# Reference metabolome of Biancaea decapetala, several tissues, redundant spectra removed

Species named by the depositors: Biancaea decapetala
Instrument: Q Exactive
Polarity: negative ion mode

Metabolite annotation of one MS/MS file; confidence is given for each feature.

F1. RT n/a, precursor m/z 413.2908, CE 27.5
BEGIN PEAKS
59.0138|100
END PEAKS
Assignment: Composition C23H41O6-; not identified further. Estimated probability 0.98.
Peak assignments: m/z 59.0138 C2H3O2-

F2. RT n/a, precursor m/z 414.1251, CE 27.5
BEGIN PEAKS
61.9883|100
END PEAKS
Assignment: The ion is best explained as C14H24NO13-.

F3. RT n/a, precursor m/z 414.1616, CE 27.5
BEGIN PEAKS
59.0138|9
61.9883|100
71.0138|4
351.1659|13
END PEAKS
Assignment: The ion is best explained as C15H28NO12-.
Peak assignments: m/z 71.0138 C3H3O2- | m/z 59.0138 C2H3O2-

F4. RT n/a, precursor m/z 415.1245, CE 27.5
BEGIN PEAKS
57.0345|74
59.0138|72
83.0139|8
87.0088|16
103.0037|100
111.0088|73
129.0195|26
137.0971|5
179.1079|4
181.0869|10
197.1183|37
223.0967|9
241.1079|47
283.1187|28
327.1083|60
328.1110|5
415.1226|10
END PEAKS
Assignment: Composition C18H23O11-; not identified further. Estimated probability 0.91.
Peak assignments: m/z 415.1226 C18H23O11- (precursor) | m/z 327.1083 C15H19O8- (C3H4O3 lost) | m/z 283.1187 C14H19O6- | m/z 241.1079 C12H17O5- | m/z 197.1183 C11H17O3- | m/z 181.0869 C10H13O3- | m/z 179.1079 C11H15O2- | m/z 137.0971 C9H13O- | m/z 129.0195 C5H5O4- | m/z 111.0088 C5H3O3- | m/z 103.0037 C3H3O4- | m/z 87.0088 C3H3O3- | m/z 83.0139 C4H3O2- | m/z 59.0138 C2H3O2- | m/z 57.0345 C3H5O-

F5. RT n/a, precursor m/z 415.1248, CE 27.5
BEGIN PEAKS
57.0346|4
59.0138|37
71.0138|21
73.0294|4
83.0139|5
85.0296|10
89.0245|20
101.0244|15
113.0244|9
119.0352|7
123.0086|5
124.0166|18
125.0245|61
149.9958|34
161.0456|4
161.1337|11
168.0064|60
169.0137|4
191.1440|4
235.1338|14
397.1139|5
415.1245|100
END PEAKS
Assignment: C18H23O11-; most likely C18H24O11 as [M-H]-. No structure assigned. Estimated probability 0.99.
Peak assignments: m/z 415.1245 C18H23O11- (precursor) | m/z 397.1139 C18H21O10- (H2O lost) | m/z 235.1338 C14H19O3- | m/z 191.1440 C13H19O- | m/z 169.0137 C7H5O5- | m/z 168.0064 C7H4O5-• | m/z 161.1337 C12H17- | m/z 161.0456 C6H9O5- | m/z 125.0245 C6H5O3- | m/z 124.0166 C6H4O3-• | m/z 119.0352 C4H7O4- | m/z 113.0244 C5H5O3- | m/z 101.0244 C4H5O3- | m/z 89.0245 C3H5O3- | m/z 85.0296 C4H5O2- | m/z 83.0139 C4H3O2- | m/z 73.0294 C3H5O2- | m/z 71.0138 C3H3O2- | m/z 59.0138 C2H3O2- | m/z 57.0346 C3H5O-

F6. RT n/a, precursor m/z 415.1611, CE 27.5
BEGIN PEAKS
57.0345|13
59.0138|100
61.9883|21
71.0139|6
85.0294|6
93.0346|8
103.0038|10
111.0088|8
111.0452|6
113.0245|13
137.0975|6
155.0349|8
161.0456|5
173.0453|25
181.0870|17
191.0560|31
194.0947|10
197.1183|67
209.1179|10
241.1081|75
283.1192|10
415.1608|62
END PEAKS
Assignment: Composition C19H27O10-; not identified further. Estimated probability 0.99.
Peak assignments: m/z 415.1608 C19H27O10- (precursor) | m/z 283.1192 C14H19O6- | m/z 241.1081 C12H17O5- | m/z 209.1179 C12H17O3- | m/z 197.1183 C11H17O3- | m/z 194.0947 C11H14O3-• | m/z 191.0560 C7H11O6- | m/z 181.0870 C10H13O3- | m/z 173.0453 C7H9O5- | m/z 161.0456 C6H9O5- | m/z 155.0349 C7H7O4- | m/z 137.0975 C9H13O- | m/z 113.0245 C5H5O3- | m/z 111.0452 C6H7O2- | m/z 111.0088 C5H3O3- | m/z 103.0038 C3H3O4- | m/z 93.0346 C6H5O- | m/z 85.0294 C4H5O2- | m/z 71.0139 C3H3O2- | m/z 59.0138 C2H3O2- | m/z 57.0345 C3H5O-

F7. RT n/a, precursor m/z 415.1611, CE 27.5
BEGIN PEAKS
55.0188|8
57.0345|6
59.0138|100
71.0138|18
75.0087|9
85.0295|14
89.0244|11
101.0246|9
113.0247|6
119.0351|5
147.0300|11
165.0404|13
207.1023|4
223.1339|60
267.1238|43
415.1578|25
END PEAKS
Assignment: C19H27O10-; most likely C19H28O10 as [M-H]-. No structure assigned. Estimated probability 0.92.
Peak assignments: m/z 415.1578 C19H27O10- (precursor) | m/z 267.1238 C14H19O5- | m/z 223.1339 C13H19O3- | m/z 207.1023 C12H15O3- | m/z 165.0404 C5H9O6- | m/z 147.0300 C5H7O5- | m/z 119.0351 C4H7O4- | m/z 113.0247 C5H5O3- | m/z 101.0246 C4H5O3- | m/z 89.0244 C3H5O3- | m/z 85.0295 C4H5O2- | m/z 75.0087 C2H3O3- | m/z 71.0138 C3H3O2- | m/z 59.0138 C2H3O2- | m/z 57.0345 C3H5O- | m/z 55.0188 C3H3O-

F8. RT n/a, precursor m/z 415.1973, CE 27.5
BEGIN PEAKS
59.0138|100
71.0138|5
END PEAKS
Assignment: Composition C20H31O9-; not identified further. Estimated probability 1.00.
Peak assignments: m/z 71.0138 C3H3O2- | m/z 59.0138 C2H3O2-

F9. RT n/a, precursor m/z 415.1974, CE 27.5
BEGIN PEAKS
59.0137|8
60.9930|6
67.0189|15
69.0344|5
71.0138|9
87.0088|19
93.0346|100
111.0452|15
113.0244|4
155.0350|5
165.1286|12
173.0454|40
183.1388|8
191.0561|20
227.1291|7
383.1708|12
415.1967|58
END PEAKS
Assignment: C20H31O9-; most likely C20H32O9 as [M-H]-. No structure assigned. Estimated probability 0.99.
Peak assignments: m/z 415.1967 C20H31O9- (precursor) | m/z 383.1708 C19H27O8- (CH4O lost) | m/z 227.1291 C12H19O4- | m/z 191.0561 C7H11O6- | m/z 183.1388 C11H19O2- | m/z 173.0454 C7H9O5- | m/z 165.1286 C11H17O- | m/z 155.0350 C7H7O4- | m/z 113.0244 C5H5O3- | m/z 111.0452 C6H7O2- | m/z 93.0346 C6H5O- | m/z 87.0088 C3H3O3- | m/z 71.0138 C3H3O2- | m/z 69.0344 C4H5O- | m/z 67.0189 C4H3O- | m/z 60.9930 CHO3- | m/z 59.0137 C2H3O2-

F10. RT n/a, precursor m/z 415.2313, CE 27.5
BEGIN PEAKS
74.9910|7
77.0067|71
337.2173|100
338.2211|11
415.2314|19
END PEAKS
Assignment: Composition C25H35O3S-; not identified further. Estimated probability 0.92.
Peak assignments: m/z 415.2314 C25H35O3S- (precursor) | m/z 337.2173 C23H29O2- (C2H6OS lost) | m/z 77.0067 C2H5OS- | m/z 74.9910 C2H3OS-

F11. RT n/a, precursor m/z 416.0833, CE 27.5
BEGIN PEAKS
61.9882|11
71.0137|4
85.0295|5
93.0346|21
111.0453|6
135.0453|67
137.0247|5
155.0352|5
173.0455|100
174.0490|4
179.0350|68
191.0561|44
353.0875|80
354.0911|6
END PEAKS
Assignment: Composition C16H18NO12-; not identified further. Estimated probability 0.96.
Peak assignments: m/z 191.0561 C7H11O6- | m/z 179.0350 C9H7O4- | m/z 173.0455 C7H9O5- | m/z 155.0352 C7H7O4- | m/z 137.0247 C7H5O3- | m/z 135.0453 C8H7O2- | m/z 111.0453 C6H7O2- | m/z 93.0346 C6H5O- | m/z 85.0295 C4H5O2- | m/z 71.0137 C3H3O2-

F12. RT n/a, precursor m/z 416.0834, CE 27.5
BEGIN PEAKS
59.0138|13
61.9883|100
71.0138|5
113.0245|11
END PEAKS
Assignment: Level 4: C16H18NO12-.
Peak assignments: m/z 113.0245 C5H5O3- | m/z 71.0138 C3H3O2- | m/z 59.0138 C2H3O2-

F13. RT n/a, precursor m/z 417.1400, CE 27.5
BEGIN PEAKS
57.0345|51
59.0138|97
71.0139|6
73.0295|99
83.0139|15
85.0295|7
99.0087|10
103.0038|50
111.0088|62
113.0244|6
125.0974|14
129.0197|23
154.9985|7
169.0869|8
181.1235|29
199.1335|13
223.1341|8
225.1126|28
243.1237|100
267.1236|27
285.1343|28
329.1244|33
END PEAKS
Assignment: C18H25O11-; most likely C18H26O11 as [M-H]-. No structure assigned. Estimated probability 0.84.
Peak assignments: m/z 329.1244 C15H21O8- (C3H4O3 lost) | m/z 285.1343 C14H21O6- | m/z 267.1236 C14H19O5- | m/z 243.1237 C12H19O5- | m/z 223.1341 C13H19O3- | m/z 199.1335 C11H19O3- | m/z 181.1235 C11H17O2- | m/z 169.0869 C9H13O3- | m/z 129.0197 C5H5O4- | m/z 125.0974 C8H13O- | m/z 113.0244 C5H5O3- | m/z 111.0088 C5H3O3- | m/z 103.0038 C3H3O4- | m/z 99.0087 C4H3O3- | m/z 85.0295 C4H5O2- | m/z 83.0139 C4H3O2- | m/z 73.0295 C3H5O2- | m/z 71.0139 C3H3O2- | m/z 59.0138 C2H3O2- | m/z 57.0345 C3H5O-

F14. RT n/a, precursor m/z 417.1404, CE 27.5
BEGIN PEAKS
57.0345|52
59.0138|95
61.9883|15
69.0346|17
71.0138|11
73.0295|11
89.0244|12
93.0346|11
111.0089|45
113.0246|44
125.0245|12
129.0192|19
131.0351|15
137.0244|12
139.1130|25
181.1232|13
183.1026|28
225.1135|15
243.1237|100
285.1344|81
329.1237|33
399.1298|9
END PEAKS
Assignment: Composition C18H25O11-; not identified further. Estimated probability 1.00.
Peak assignments: m/z 399.1298 C18H23O10- (H2O lost) | m/z 329.1237 C15H21O8- (C3H4O3 lost) | m/z 285.1344 C14H21O6- | m/z 243.1237 C12H19O5- | m/z 225.1135 C12H17O4- | m/z 183.1026 C10H15O3- | m/z 181.1232 C11H17O2- | m/z 139.1130 C9H15O- | m/z 137.0244 C7H5O3- | m/z 131.0351 C5H7O4- | m/z 129.0192 C5H5O4- | m/z 125.0245 C6H5O3- | m/z 113.0246 C5H5O3- | m/z 111.0089 C5H3O3- | m/z 93.0346 C6H5O- | m/z 89.0244 C3H5O3- | m/z 73.0295 C3H5O2- | m/z 71.0138 C3H3O2- | m/z 69.0346 C4H5O- | m/z 59.0138 C2H3O2- | m/z 57.0345 C3H5O-

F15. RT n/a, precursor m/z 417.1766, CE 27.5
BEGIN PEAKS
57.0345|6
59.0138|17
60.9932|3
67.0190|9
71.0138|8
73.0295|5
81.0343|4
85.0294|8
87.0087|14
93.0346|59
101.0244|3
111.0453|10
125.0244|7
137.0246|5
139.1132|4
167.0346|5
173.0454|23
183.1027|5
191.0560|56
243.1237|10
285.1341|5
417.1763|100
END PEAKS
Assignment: C19H29O10-; most likely C19H30O10 as [M-H]-. No structure assigned. Estimated probability 0.88.
Peak assignments: m/z 417.1763 C19H29O10- (precursor) | m/z 285.1341 C14H21O6- | m/z 243.1237 C12H19O5- | m/z 191.0560 C7H11O6- | m/z 183.1027 C10H15O3- | m/z 173.0454 C7H9O5- | m/z 167.0346 C8H7O4- | m/z 139.1132 C9H15O- | m/z 137.0246 C7H5O3- | m/z 125.0244 C6H5O3- | m/z 111.0453 C6H7O2- | m/z 101.0244 C4H5O3- | m/z 93.0346 C6H5O- | m/z 87.0087 C3H3O3- | m/z 85.0294 C4H5O2- | m/z 81.0343 C5H5O- | m/z 73.0295 C3H5O2- | m/z 71.0138 C3H3O2- | m/z 67.0190 C4H3O- | m/z 60.9932 CHO3- | m/z 59.0138 C2H3O2- | m/z 57.0345 C3H5O-

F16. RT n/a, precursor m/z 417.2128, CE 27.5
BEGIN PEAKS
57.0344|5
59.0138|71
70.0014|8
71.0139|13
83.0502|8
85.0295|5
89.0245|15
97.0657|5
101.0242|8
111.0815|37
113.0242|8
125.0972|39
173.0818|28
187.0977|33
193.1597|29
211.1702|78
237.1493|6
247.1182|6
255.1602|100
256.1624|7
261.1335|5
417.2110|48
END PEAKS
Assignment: C20H33O9-; most likely C20H34O9 as [M-H]-. No structure assigned. Estimated probability 0.98.
Peak assignments: m/z 417.2110 C20H33O9- (precursor) | m/z 255.1602 C14H23O4- | m/z 237.1493 C14H21O3- | m/z 211.1702 C13H23O2- | m/z 193.1597 C13H21O- | m/z 187.0977 C9H15O4- | m/z 173.0818 C8H13O4- | m/z 125.0972 C8H13O- | m/z 113.0242 C5H5O3- | m/z 111.0815 C7H11O- | m/z 101.0242 C4H5O3- | m/z 97.0657 C6H9O- | m/z 89.0245 C3H5O3- | m/z 85.0295 C4H5O2- | m/z 83.0502 C5H7O- | m/z 71.0139 C3H3O2- | m/z 59.0138 C2H3O2- | m/z 57.0344 C3H5O-

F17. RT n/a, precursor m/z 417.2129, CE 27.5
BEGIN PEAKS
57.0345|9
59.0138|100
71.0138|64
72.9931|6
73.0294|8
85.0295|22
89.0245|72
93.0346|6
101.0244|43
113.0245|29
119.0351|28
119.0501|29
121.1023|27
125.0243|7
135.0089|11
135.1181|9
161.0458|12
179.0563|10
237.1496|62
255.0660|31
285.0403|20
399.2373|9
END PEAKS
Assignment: C20H33O9-; most likely C20H34O9 as [M-H]-. No structure assigned. Estimated probability 0.94.
Peak assignments: m/z 237.1496 C14H21O3- | m/z 179.0563 C6H11O6- | m/z 161.0458 C6H9O5- | m/z 135.1181 C10H15- | m/z 125.0243 C6H5O3- | m/z 121.1023 C9H13- | m/z 119.0501 C8H7O- | m/z 119.0351 C4H7O4- | m/z 113.0245 C5H5O3- | m/z 101.0244 C4H5O3- | m/z 93.0346 C6H5O- | m/z 89.0245 C3H5O3- | m/z 85.0295 C4H5O2- | m/z 73.0294 C3H5O2- | m/z 72.9931 C2HO3- | m/z 71.0138 C3H3O2- | m/z 59.0138 C2H3O2- | m/z 57.0345 C3H5O-

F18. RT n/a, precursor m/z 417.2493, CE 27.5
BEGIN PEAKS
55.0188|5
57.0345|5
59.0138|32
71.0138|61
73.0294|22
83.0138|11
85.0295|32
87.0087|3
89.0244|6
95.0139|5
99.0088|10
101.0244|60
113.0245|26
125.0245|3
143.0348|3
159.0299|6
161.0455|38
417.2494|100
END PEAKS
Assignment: C21H37O8-; most likely C21H38O8 as [M-H]-. No structure assigned. Class: Prenol lipids. Estimated probability 0.98.
Peak assignments: m/z 417.2494 C21H37O8- (precursor) | m/z 161.0455 C6H9O5- | m/z 159.0299 C6H7O5- | m/z 143.0348 C6H7O4- | m/z 125.0245 C6H5O3- | m/z 113.0245 C5H5O3- | m/z 101.0244 C4H5O3- | m/z 99.0088 C4H3O3- | m/z 95.0139 C5H3O2- | m/z 89.0244 C3H5O3- | m/z 87.0087 C3H3O3- | m/z 85.0295 C4H5O2- | m/z 83.0138 C4H3O2- | m/z 73.0294 C3H5O2- | m/z 71.0138 C3H3O2- | m/z 59.0138 C2H3O2- | m/z 57.0345 C3H5O- | m/z 55.0188 C3H3O-

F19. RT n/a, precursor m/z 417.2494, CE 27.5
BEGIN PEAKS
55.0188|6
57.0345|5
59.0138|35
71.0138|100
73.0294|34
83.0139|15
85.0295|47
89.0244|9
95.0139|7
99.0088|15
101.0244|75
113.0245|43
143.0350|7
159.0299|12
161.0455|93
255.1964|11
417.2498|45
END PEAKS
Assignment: C21H37O8-; most likely C21H38O8 as [M-H]-. No structure assigned. Class: Prenol lipids. Estimated probability 0.97.
Peak assignments: m/z 417.2498 C21H37O8- (precursor) | m/z 255.1964 C15H27O3- | m/z 161.0455 C6H9O5- | m/z 159.0299 C6H7O5- | m/z 143.0350 C6H7O4- | m/z 113.0245 C5H5O3- | m/z 101.0244 C4H5O3- | m/z 99.0088 C4H3O3- | m/z 95.0139 C5H3O2- | m/z 89.0244 C3H5O3- | m/z 85.0295 C4H5O2- | m/z 83.0139 C4H3O2- | m/z 73.0294 C3H5O2- | m/z 71.0138 C3H3O2- | m/z 59.0138 C2H3O2- | m/z 57.0345 C3H5O- | m/z 55.0188 C3H3O-

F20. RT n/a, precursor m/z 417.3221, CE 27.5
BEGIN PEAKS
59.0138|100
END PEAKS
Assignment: Composition C23H45O6-; not identified further. Estimated probability 0.97.
Peak assignments: m/z 59.0138 C2H3O2-

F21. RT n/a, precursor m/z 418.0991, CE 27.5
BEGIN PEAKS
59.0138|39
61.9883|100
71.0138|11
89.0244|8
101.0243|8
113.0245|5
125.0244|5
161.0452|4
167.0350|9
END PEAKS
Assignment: Precursor ion composition C16H20NO12-; no structure assigned.
Peak assignments: m/z 167.0350 C8H7O4- | m/z 161.0452 C6H9O5- | m/z 125.0244 C6H5O3- | m/z 113.0245 C5H5O3- | m/z 101.0243 C4H5O3- | m/z 89.0244 C3H5O3- | m/z 71.0138 C3H3O2- | m/z 59.0138 C2H3O2-

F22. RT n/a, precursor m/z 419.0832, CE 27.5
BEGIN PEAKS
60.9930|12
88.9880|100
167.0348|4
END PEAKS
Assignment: Ion formula probably C16H19O13-. Estimated probability 0.58.
Peak assignments: m/z 167.0348 C8H7O4- | m/z 88.9880 C2HO4- | m/z 60.9930 CHO3-

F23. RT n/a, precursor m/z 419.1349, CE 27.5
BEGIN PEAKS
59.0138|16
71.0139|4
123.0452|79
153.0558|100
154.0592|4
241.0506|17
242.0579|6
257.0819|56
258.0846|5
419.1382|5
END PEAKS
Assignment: C21H23O9-; most likely C21H24O9 as [M-H]-. No structure assigned. Estimated probability 0.86.
Peak assignments: m/z 419.1382 C21H23O9- (precursor) | m/z 257.0819 C15H13O4- | m/z 241.0506 C14H9O4- | m/z 153.0558 C8H9O3- | m/z 123.0452 C7H7O2- | m/z 71.0139 C3H3O2- | m/z 59.0138 C2H3O2-

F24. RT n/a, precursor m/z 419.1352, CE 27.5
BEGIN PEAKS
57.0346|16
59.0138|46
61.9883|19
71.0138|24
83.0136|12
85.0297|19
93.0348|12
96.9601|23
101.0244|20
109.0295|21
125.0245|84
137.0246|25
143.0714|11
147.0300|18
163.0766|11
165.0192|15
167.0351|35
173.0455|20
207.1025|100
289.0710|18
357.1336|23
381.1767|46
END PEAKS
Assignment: Composition C21H23O9-; not identified further. Estimated probability 0.91.
Peak assignments: m/z 207.1025 C12H15O3- | m/z 173.0455 C7H9O5- | m/z 167.0351 C8H7O4- | m/z 165.0192 C8H5O4- | m/z 163.0766 C10H11O2- | m/z 147.0300 C5H7O5- | m/z 143.0714 C7H11O3- | m/z 137.0246 C7H5O3- | m/z 125.0245 C6H5O3- | m/z 109.0295 C6H5O2- | m/z 101.0244 C4H5O3- | m/z 93.0348 C6H5O- | m/z 85.0297 C4H5O2- | m/z 83.0136 C4H3O2- | m/z 71.0138 C3H3O2- | m/z 59.0138 C2H3O2- | m/z 57.0346 C3H5O-

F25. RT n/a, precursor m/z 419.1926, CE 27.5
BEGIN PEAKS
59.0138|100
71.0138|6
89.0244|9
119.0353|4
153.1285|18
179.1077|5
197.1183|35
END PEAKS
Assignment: Composition C19H31O10-; not identified further. Estimated probability 0.99.
Peak assignments: m/z 197.1183 C11H17O3- | m/z 179.1077 C11H15O2- | m/z 153.1285 C10H17O- | m/z 119.0353 C4H7O4- | m/z 89.0244 C3H5O3- | m/z 71.0138 C3H3O2- | m/z 59.0138 C2H3O2-
